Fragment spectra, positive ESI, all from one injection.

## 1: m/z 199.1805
mass=72.0447;height=5 = C3H6NO+,mass=74.0967;height=100 = C4H12N+,mass=90.1240;height=5,mass=100.0757;height=47 = C5H10NO+ loss of C6H13N,mass=113.8589;height=6,mass=199.1801;height=40 = C11H23N2O+ precursor
Annotation?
C11H23N2O+; most likely C11H22N2O as [M+H]+. No structure assigned. Likely class: Organic carbonic acids and derivatives. RT 117 s.
Possible structures for C11H22N2O [M+H]+ (probability): 3-cyclohexyl-1,1-diethylurea, CCN(CC)C(=O)NC1CCCCC1 (0.20); not listed (0.80)

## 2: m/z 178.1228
mass=58.0656;height=22 = C3H8N+,mass=88.0217;height=5,mass=91.0541;height=17 = C7H7+ loss of C4H9NO,mass=102.9481;height=6,mass=115.0612;height=4,mass=119.0489;height=56 = C8H7O+ loss of C3H9N,mass=155.9747;height=9,mass=178.1225;height=100 = C11H16NO+ precursor
What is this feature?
Composition C11H16NO+; not identified further. RT 125 s.
Possible structures for C11H16NO [M]+ (probability): (3-formylphenyl)methyl-trimethylazanium, C[N+](C)(C)Cc1cccc(C=O)c1 (0.17); (2-formylphenyl)methyl-trimethylazanium, C[N+](C)(C)Cc1ccccc1C=O (0.17); trimethyl(phenacyl)azanium, C[N+](C)(C)CC(=O)c1ccccc1 (0.16); (4-formylphenyl)methyl-trimethylazanium, C[N+](C)(C)Cc1ccc(C=O)cc1 (0.04); not listed (0.46)

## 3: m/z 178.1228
mass=50.0649;height=5,mass=58.0658;height=26 = C3H8N+,mass=69.0282;height=5,mass=88.0220;height=22,mass=89.8822;height=5,mass=91.0545;height=22 = C7H7+ loss of C4H9NO,mass=119.0492;height=60 = C8H7O+ loss of C3H9N,mass=140.9514;height=9,mass=142.9671;height=6,mass=155.9755;height=30,mass=178.1224;height=100 = C11H16NO+ precursor
What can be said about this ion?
Composition C11H16NO+; not identified further. RT 149 s.
Possible structures for C11H16NO [M]+ (probability): trimethyl(phenacyl)azanium, C[N+](C)(C)CC(=O)c1ccccc1 (0.23); (3-formylphenyl)methyl-trimethylazanium, C[N+](C)(C)Cc1cccc(C=O)c1 (0.18); (2-formylphenyl)methyl-trimethylazanium, C[N+](C)(C)Cc1ccccc1C=O (0.17); (4-formylphenyl)methyl-trimethylazanium, C[N+](C)(C)Cc1ccc(C=O)cc1 (0.04); not listed (0.38)

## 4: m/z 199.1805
mass=74.0967;height=100 = C4H12N+,mass=91.0541;height=4 = C7H7+,mass=100.0756;height=37 = C5H10NO+ loss of C6H13N,mass=117.9594;height=5,mass=128.9502;height=4,mass=134.9720;height=5,mass=175.0753;height=5,mass=199.1806;height=34 = C11H23N2O+ precursor
Which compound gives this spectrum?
C11H23N2O+; most likely C11H22N2O as [M+H]+. No structure assigned. Likely class: Organic carbonic acids and derivatives. RT 166 s.
Possible structures for C11H22N2O [M+H]+ (probability): 3-cyclohexyl-1,1-diethylurea, CCN(CC)C(=O)NC1CCCCC1 (0.20); not listed (0.80)

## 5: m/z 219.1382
mass=54.0451;height=4,mass=163.0758;height=20 = C10H11O2+ loss of C4H8,mass=205.1228;height=29 = C13H17O2+ loss of CH2,mass=219.1381;height=100 = C14H19O2+ precursor
What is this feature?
Composition C14H19O2+; not identified further. RT 298 s.

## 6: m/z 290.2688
mass=56.0500;height=5 = C3H6N+,mass=57.0703;height=2 = C4H9+,mass=58.0655;height=4 = C3H8N+,mass=71.0857;height=3 = C5H11+,mass=74.0602;height=7 = C3H8NO+,mass=88.0757;height=10 = C4H10NO+,mass=118.0862;height=4 = C5H12NO2+,mass=122.0813;height=8 = C4H12NO3+,mass=242.2478;height=39 = C15H32NO+ loss of CH4O2,mass=243.2517;height=4,mass=272.2586;height=2 = C16H34NO2+ loss of H2O,mass=290.2686;height=100 = C16H36NO3+ precursor
Annotation?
C16H36NO3+; most likely C16H35NO3 as [M+H]+. No structure assigned. Likely class: Organonitrogen compounds. RT 308 s.
Possible structures for C16H35NO3 [M+H]+ (probability): N,N-bis(2-hydroxyethyl)dodecan-1-amine oxide, CCCCCCCCCCCC[N+]([O-])(CCO)CCO (0.49); not listed (0.51)

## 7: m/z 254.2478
mass=86.0602;height=4 = C4H8NO+,mass=100.0756;height=29 = C5H10NO+,mass=209.1181;height=4,mass=254.2478;height=100 = C16H32NO+ precursor
Annotation?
Composition C16H32NO+; not identified further. RT 312 s.

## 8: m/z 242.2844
mass=57.0703;height=20 = C4H9+,mass=71.0859;height=24 = C5H11+,mass=92.0444;height=3,mass=130.1596;height=6 = C8H20N+,mass=242.2843;height=100 = C16H36N+ precursor
Which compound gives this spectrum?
Composition C16H36N+; not identified further. Likely class: Organonitrogen compounds. RT 327 s.

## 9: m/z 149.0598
mass=121.0284;height=100 = C7H5O2+ loss of C2H4,mass=149.0603;height=17 = C9H9O2+ precursor
What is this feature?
Composition C9H9O2+; not identified further. RT 331 s.

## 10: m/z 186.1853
mass=71.0858;height=15 = C5H11+,mass=77.0389;height=3,mass=83.0860;height=3 = C6H11+,mass=84.9595;height=8,mass=88.0217;height=15,mass=88.0758;height=3 = C4H10NO+ loss of C7H14,mass=89.1032;height=3,mass=116.1069;height=59 = C6H14NO+ loss of C5H10,mass=121.9666;height=5,mass=163.9879;height=12,mass=186.1850;height=100 = C11H24NO+ precursor
Best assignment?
C11H24NO+; most likely C11H23NO as [M+H]+. No structure assigned. RT 332 s.
Possible structures for C11H23NO [M+H]+ (probability): CCC(C)CNC(=O)C(C)C(C)C (in silico) (0.12); N-[(2S)-2-methylbutyl]hexanamide, CCCCCC(=O)NCC(C)CC (0.08); 3-methyl-N-(2-methylbutyl)pentanamide, CCC(C)CNC(=O)CC(C)CC (0.08); N-pentylhexanamide, CCCCCNC(=O)CCCCC (0.07); not listed (0.65)

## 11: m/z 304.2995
mass=58.0657;height=19 = C3H8N+,mass=65.0948;height=3,mass=80.0498;height=7 = C5H6N+,mass=90.9769;height=5,mass=91.0543;height=42 = C7H7+,mass=212.2381;height=22 = C14H30N+ loss of C7H8,mass=221.0619;height=4,mass=228.0930;height=4,mass=304.2996;height=100 = C21H38N+ precursor
Identity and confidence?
[M]+ of C21H38N: Benzododecinium, CCCCCCCCCCCC[N+](C)(C)Cc1ccccc1, or an isomer much like it. Likely class: Benzene and substituted derivatives. RT 383 s.
Possible structures for C21H38N [M]+ (probability): Benzododecinium, CCCCCCCCCCCC[N+](C)(C)Cc1ccccc1 (0.95); not listed (0.05)

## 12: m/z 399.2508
mass=55.0547;height=24 = C4H7+,mass=57.0703;height=72 = C4H9+ (piece *CCCC),mass=59.0495;height=5 = C3H7O+,mass=83.0857;height=38 = C6H11+,mass=98.9842;height=10 = H4O4P+,mass=101.0961;height=30 = C6H13O+ (piece *CCOCCCC),mass=143.0105;height=10 = C2H8O5P+,mass=199.0731;height=100 = C6H16O5P+,mass=244.8315;height=5,mass=299.1610;height=31 = C12H28O6P+ (piece *OP(=O)(OCCOCCCC)OCCOCCCC)
What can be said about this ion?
Tri(butoxyethyl)phosphate, CCCCOCCOP(=O)(OCCOCCCC)OCCOCCCC; C18H39O7P, [M+H]+. No standard was run. Likely class: Organic phosphoric acids and derivatives. RT 391 s.
Possible structures for C18H39O7P [M+H]+ (probability): Tri(butoxyethyl)phosphate, CCCCOCCOP(=O)(OCCOCCCC)OCCOCCCC (0.97); not listed (0.03)

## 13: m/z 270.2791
mass=57.0703;height=32 = C4H9+,mass=58.0274;height=2,mass=71.0826;height=4,mass=71.0857;height=26 = C5H11+,mass=128.9911;height=3,mass=158.1539;height=36 = C9H20NO+,mass=270.2791;height=100 = C17H36NO+ precursor
What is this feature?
C17H36NO+; most likely C17H35NO as [M+H]+. No structure assigned. RT 469 s.
Possible structures for C17H35NO [M+H]+ (probability): N,N-bis(2-ethylhexyl)formamide, CCCCC(CC)CN(C=O)CC(CC)CCCC (0.28); N,N-dioctylformamide, CCCCCCCCN(C=O)CCCCCCCC (0.06); N-octylnonanamide, CCCCCCCCNC(=O)CCCCCCCC (0.04); not listed (0.62)

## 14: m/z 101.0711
mass=59.0609;height=100 = C2H7N2+ loss of C2H2O,mass=60.0449;height=50 = C2H6NO+ loss of C2H3N,mass=84.0447;height=5 = C4H6NO+ loss of NH3,mass=101.0711;height=11 = C4H9N2O+ precursor
Annotation?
Composition C4H9N2O+; not identified further. RT 529 s.

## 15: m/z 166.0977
mass=83.0606;height=25 = C4H7N2+ loss of C4H5NO,mass=84.0444;height=6 = C4H6NO+ loss of C4H6N2,mass=84.9459;height=8,mass=102.9561;height=11,mass=115.9640;height=23,mass=116.9719;height=15,mass=124.0871;height=100 = C6H10N3+ loss of C2H2O,mass=125.0710;height=11 = C6H9N2O+ loss of C2H3N,mass=125.0820;height=41,mass=125.9639;height=9,mass=125.9722;height=13,mass=126.0658;height=7 = C5H8N3O+ loss of C3H4,mass=142.9671;height=34,mass=148.0869;height=19 = C8H10N3+ loss of H2O,mass=149.0237;height=7,mass=149.0709;height=15 = C8H9N2O+ loss of NH3,mass=149.0821;height=5,mass=166.0973;height=62 = C8H12N3O+ precursor
What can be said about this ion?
C8H12N3O+; most likely C8H11N3O as [M+H]+. No structure assigned. RT 542 s.

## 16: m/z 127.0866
mass=57.9353;height=31,mass=58.0656;height=10 = C3H8N+ loss of C3H3NO,mass=59.0608;height=100 = C2H7N2+ loss of C4H4O,mass=68.0498;height=7 = C4H6N+ loss of C2H5NO,mass=69.0338;height=26 = C4H5O+ loss of C2H6N2,mass=69.9927;height=7,mass=84.0444;height=6 = C4H6NO+ loss of C2H5N,mass=84.0560;height=6,mass=85.0398;height=49 = C3H5N2O+ loss of C3H6,mass=85.0512;height=9,mass=85.0762;height=32 = C4H9N2+ loss of C2H2O,mass=86.0351;height=12,mass=86.0602;height=11 = C4H8NO+ loss of C2H3N,mass=86.9414;height=7,mass=87.0191;height=62,mass=104.9518;height=6,mass=116.9721;height=13,mass=127.0867;height=99 = C6H11N2O+ precursor
Best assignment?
C6H11N2O+; most likely C6H10N2O as [M+H]+. No structure assigned. RT 545 s.
Possible structures for C6H10N2O [M+H]+ (probability): 2,4-dimethyl-4,5-dihydro-1H-pyrimidin-6-one, CC1=NC(C)CC(=O)N1 (0.32); not listed (0.68)

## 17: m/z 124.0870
mass=83.0605;height=5 = C4H7N2+ loss of C2H3N,mass=84.0445;height=4,mass=84.0557;height=2 = C3H6N3+ loss of C3H4,mass=107.0603;height=3 = C6H7N2+ loss of NH3,mass=124.0870;height=100 = C6H10N3+ precursor
What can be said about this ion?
Composition C6H10N3+; not identified further. Likely class: Diazines. RT 558 s.

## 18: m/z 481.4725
mass=178.1364;height=4,mass=225.2329;height=30 = C14H29N2+,mass=226.2167;height=100 = C14H28NO+,mass=226.2374;height=7,mass=243.2434;height=19 = C14H31N2O+,mass=259.7768;height=4,mass=281.2955;height=28 = C18H37N2+,mass=282.2789;height=94 = C18H36NO+,mass=283.2816;height=8,mass=299.3055;height=14 = C18H39N2O+,mass=481.4713;height=5 = C30H61N2O2+ precursor
Best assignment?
C30H61N2O2+; most likely C30H60N2O2 as [M+H]+. No structure assigned. RT 583 s.
Possible structures for C30H60N2O2 [M+H]+ (probability): CCCCCCCCCCCCCCCC(=O)NCCNC(=O)CCCCCCCCCCC (in silico) (0.18); not listed (0.82)

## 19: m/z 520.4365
mass=57.0704;height=17 = C4H9+,mass=71.0859;height=7 = C5H11+,mass=85.1014;height=5 = C6H13+,mass=149.0599;height=12 = C9H9O2+,mass=177.0546;height=100 = C10H9O3+,mass=178.0580;height=5,mass=195.0655;height=4 = C10H11O4+,mass=233.1196;height=4
Identity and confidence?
C32H58NO4+; most likely C32H54O4 as [M+NH4]+. No structure assigned. RT 602 s.

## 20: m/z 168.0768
mass=80.0591;height=5,mass=86.9411;height=10,mass=102.9563;height=5,mass=104.9516;height=10,mass=117.9594;height=27,mass=118.9675;height=22,mass=125.0825;height=5,mass=125.9727;height=7,mass=126.0660;height=40 = C5H8N3O+ loss of C2H2O,mass=127.9679;height=22,mass=128.0453;height=10 = C4H6N3O2+ loss of C3H4,mass=135.9705;height=7,mass=150.0661;height=97 = C7H8N3O+ loss of H2O,mass=168.0766;height=100 = C7H10N3O2+ precursor
Identity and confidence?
C7H10N3O2+; most likely C7H9N3O2 as [M+H]+. No structure assigned. RT 610 s.
Possible structures for C7H9N3O2 [M+H]+ (probability): N-(6-methoxypyrimidin-4-yl)acetamide, COc1cc(NC(C)=O)ncn1 (0.12); not listed (0.88)

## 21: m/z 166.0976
mass=82.0652;height=10 = C5H8N+ loss of C3H4N2O,mass=83.0606;height=7 = C4H7N2+ loss of C4H5NO,mass=84.0445;height=11 = C4H6NO+ loss of C4H6N2,mass=84.9457;height=5,mass=102.9561;height=5,mass=108.0443;height=5 = C6H6NO+ loss of C2H6N2,mass=115.9640;height=12,mass=116.9721;height=6,mass=124.0870;height=37 = C6H10N3+ loss of C2H2O,mass=125.0709;height=15 = C6H9N2O+ loss of C2H3N,mass=125.0820;height=10,mass=125.9722;height=5,mass=126.0662;height=28 = C5H8N3O+ loss of C3H4,mass=142.9670;height=7,mass=148.0867;height=5 = C8H10N3+ loss of H2O,mass=149.0711;height=45 = C8H9N2O+ loss of NH3,mass=150.0659;height=5 = C7H8N3O+ loss of CH4,mass=166.0974;height=100 = C8H12N3O+ precursor
What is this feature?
Composition C8H12N3O+; not identified further. RT 702 s.

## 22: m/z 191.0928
mass=84.0445;height=2 = C4H6NO+,mass=107.0604;height=4 = C6H7N2+ loss of C3H4N2O,mass=108.0556;height=9 = C5H6N3+ loss of C4H5NO,mass=109.0398;height=5 = C5H5N2O+ loss of C4H6N2,mass=110.0600;height=4 = C6H8NO+ loss of C3H3N3,mass=125.0711;height=2 = C6H9N2O+ loss of C3H2N2,mass=148.0870;height=5 = C8H10N3+ loss of HNCO,mass=149.0707;height=4 = C8H9N2O+ loss of CH2N2,mass=149.0823;height=9 = C7H9N4+ loss of C2H2O,mass=150.0661;height=11 = C7H8N3O+ loss of C2H3N,mass=150.0777;height=7,mass=150.1025;height=3,mass=151.0869;height=1 = C8H11N2O+ loss of CN2,mass=163.0865;height=2,mass=164.0816;height=2 = C8H10N3O+ loss of HCN,mass=173.0823;height=7 = C9H9N4+ loss of H2O,mass=174.0661;height=3 = C9H8N3O+ loss of NH3,mass=191.0928;height=100 = C9H11N4O+ precursor
What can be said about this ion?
Composition C9H11N4O+; not identified further. RT 703 s.

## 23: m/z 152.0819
mass=68.0498;height=14 = C4H6N+ loss of C3H4N2O,mass=70.0290;height=4 = C3H4NO+ loss of C4H6N2,mass=83.0606;height=14 = C4H7N2+ loss of C3H3NO,mass=88.0044;height=13,mass=97.0096;height=8,mass=108.0554;height=5 = C5H6N3+ loss of C2H4O,mass=109.0396;height=5 = C5H5N2O+ loss of C2H5N,mass=109.0761;height=17 = C6H9N2+ loss of HNCO,mass=110.0604;height=7 = C6H8NO+ loss of CH2N2,mass=110.0714;height=50 = C5H8N3+ loss of C2H2O,mass=111.0554;height=19 = C5H7N2O+ loss of C2H3N,mass=111.0668;height=8,mass=112.0635;height=6,mass=124.0869;height=19 = C6H10N3+ loss of CO,mass=125.0713;height=5 = C6H9N2O+ loss of HCN,mass=134.0708;height=5 = C7H8N3+ loss of H2O,mass=135.0553;height=23 = C7H7N2O+ loss of NH3,mass=152.0816;height=100 = C7H10N3O+ precursor
Annotation?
Composition C7H10N3O+; not identified further. RT 703 s.

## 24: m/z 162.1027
mass=94.0650;height=1 = C6H8N+ loss of C3H4N2,mass=96.0443;height=2,mass=119.0604;height=11 = C7H7N2+ loss of C2H5N,mass=120.0557;height=1 = C6H6N3+ loss of C3H6,mass=120.0805;height=2 = C8H10N+ loss of CH2N2,mass=121.0397;height=2,mass=121.0761;height=7 = C7H9N2+ loss of C2H3N,mass=122.0712;height=12 = C6H8N3+ loss of C3H4,mass=122.0838;height=21 = C7H10N2+•,mass=123.0788;height=1,mass=134.0710;height=2 = C7H8N3+ loss of C2H4,mass=135.0665;height=2,mass=135.0916;height=7 = C8H11N2+ loss of HCN,mass=136.0866;height=2 = C7H10N3+ loss of C2H2,mass=145.0758;height=2 = C9H9N2+ loss of NH3,mass=162.1026;height=100 = C9H12N3+ precursor
Which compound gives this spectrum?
Composition C9H12N3+; not identified further. RT 704 s.

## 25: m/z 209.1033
mass=117.9596;height=44,mass=125.0709;height=9 = C6H9N2O+ loss of C3H4N2O,mass=125.0823;height=15 = C5H9N4+ loss of C4H4O2,mass=126.0662;height=11 = C5H8N3O+ loss of C4H5NO,mass=149.0710;height=25 = C8H9N2O+ loss of CH4N2O,mass=150.0659;height=100 = C7H8N3O+ loss of C2H5NO,mass=150.1024;height=37 = C8H12N3+ loss of CHNO2,mass=151.0491;height=19,mass=151.0872;height=5 = C8H11N2O+ loss of CH2N2O,mass=164.0818;height=8 = C8H10N3O+ loss of CH3NO,mass=166.0977;height=33 = C8H12N3O+ loss of HNCO,mass=167.0808;height=10 = C8H11N2O2+ loss of CH2N2,mass=167.0923;height=59 = C7H11N4O+ loss of C2H2O,mass=168.0767;height=78 = C7H10N3O2+ loss of C2H3N,mass=181.1085;height=9 = C8H13N4O+ loss of CO,mass=192.0769;height=11 = C9H10N3O2+ loss of NH3,mass=192.1131;height=19,mass=209.1057;height=27 = C9H13N4O2+ precursor
What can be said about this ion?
Composition C9H13N4O2+; not identified further. RT 705 s.

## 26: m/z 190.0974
mass=66.0342;height=4 = C4H4N+,mass=83.0606;height=5 = C4H7N2+,mass=84.0445;height=6 = C4H6NO+,mass=107.0604;height=39 = C6H7N2+ loss of C4H5NO,mass=108.0561;height=8 = C5H6N3+ loss of C5H6O,mass=125.0710;height=12 = C6H9N2O+ loss of C4H3N,mass=147.0911;height=4 = C9H11N2+ loss of HNCO,mass=148.0868;height=32 = C8H10N3+ loss of C2H2O,mass=149.0713;height=9 = C8H9N2O+ loss of C2H3N,mass=149.0828;height=18 = C9H11NO+•,mass=149.1073;height=4,mass=150.0554;height=5,mass=150.0667;height=6 = C7H8N3O+ loss of C3H4,mass=162.1027;height=5 = C9H12N3+ loss of CO,mass=172.0870;height=6 = C10H10N3+ loss of H2O,mass=173.0824;height=10,mass=174.0781;height=4,mass=190.0961;height=100 = C10H12N3O+ precursor
Identity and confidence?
Composition C10H12N3O+; not identified further. RT 705 s.

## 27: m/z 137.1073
mass=56.0499;height=1 = C3H6N+ loss of C5H7N,mass=68.0499;height=1 = C4H6N+ loss of C4H7N,mass=69.0451;height=1 = C3H5N2+ loss of C5H8,mass=95.0604;height=5 = C5H7N2+ loss of C3H6,mass=96.0444;height=2,mass=96.0555;height=2,mass=96.0808;height=2 = C6H10N+ loss of C2H3N,mass=97.0396;height=1,mass=97.0761;height=1 = C5H9N2+ loss of C3H4,mass=109.0761;height=4 = C6H9N2+ loss of C2H4,mass=110.0602;height=1,mass=110.0713;height=2,mass=111.0551;height=1,mass=119.0604;height=3,mass=120.0448;height=1,mass=120.0555;height=1,mass=122.0839;height=3 = C7H10N2+•,mass=137.1073;height=100 = C8H13N2+ precursor
Annotation?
Composition C8H13N2+; not identified further. Likely class: Diazines. RT 706 s.

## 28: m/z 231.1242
mass=107.0606;height=7 = C6H7N2+,mass=124.0870;height=16 = C6H10N3+,mass=136.0621;height=10 = C7H8N2O+•,mass=146.0689;height=8,mass=148.0867;height=67 = C8H10N3+ loss of C4H5NO,mass=149.0708;height=20 = C8H9N2O+ loss of C4H6N2,mass=149.0813;height=87 = C7H9N4+ loss of C5H6O,mass=150.0662;height=6 = C7H8N3O+ loss of C5H7N,mass=172.0863;height=8 = C10H10N3+ loss of C2H5NO,mass=173.0826;height=9 = C9H9N4+ loss of C3H6O,mass=188.1182;height=23 = C11H14N3+ loss of HNCO,mass=189.1141;height=34 = C10H13N4+ loss of C2H2O,mass=190.0592;height=19,mass=190.0945;height=33,mass=190.1105;height=9 = C11H14N2O+•,mass=190.1342;height=9,mass=191.0928;height=6 = C9H11N4O+ loss of C3H4,mass=231.1237;height=100 = C12H15N4O+ precursor
What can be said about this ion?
Composition C12H15N4O+; not identified further. RT 707 s.

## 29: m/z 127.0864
mass=58.0656;height=18 = C3H8N+ loss of C3H3NO,mass=59.0608;height=73 = C2H7N2+ loss of C4H4O,mass=60.0448;height=5 = C2H6NO+ loss of C4H5N,mass=68.0498;height=13 = C4H6N+ loss of C2H5NO,mass=69.0338;height=25 = C4H5O+ loss of C2H6N2,mass=83.0603;height=6 = C4H7N2+ loss of C2H4O,mass=84.0445;height=10 = C4H6NO+ loss of C2H5N,mass=84.0557;height=9,mass=85.0397;height=21 = C3H5N2O+ loss of C3H6,mass=85.0470;height=5,mass=85.0588;height=8,mass=85.0761;height=27 = C4H9N2+ loss of C2H2O,mass=86.0350;height=22,mass=86.0601;height=12 = C4H8NO+ loss of C2H3N,mass=87.0190;height=8,mass=99.0917;height=15 = C5H11N2+ loss of CO,mass=109.0761;height=6 = C6H9N2+ loss of H2O,mass=127.0868;height=100 = C6H11N2O+ precursor
Best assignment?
C6H11N2O+; most likely C6H10N2O as [M+H]+. No structure assigned. RT 707 s.
Possible structures for C6H10N2O [M+H]+ (probability): 2,4-dimethyl-4,5-dihydro-1H-pyrimidin-6-one, CC1=NC(C)CC(=O)N1 (0.34); not listed (0.66)

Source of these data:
Instrument: Q Exactive
Sample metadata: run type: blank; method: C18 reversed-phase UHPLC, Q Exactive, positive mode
Project: SEED - Rat Cecum
Tags: SEED, CMI, rat, cecum
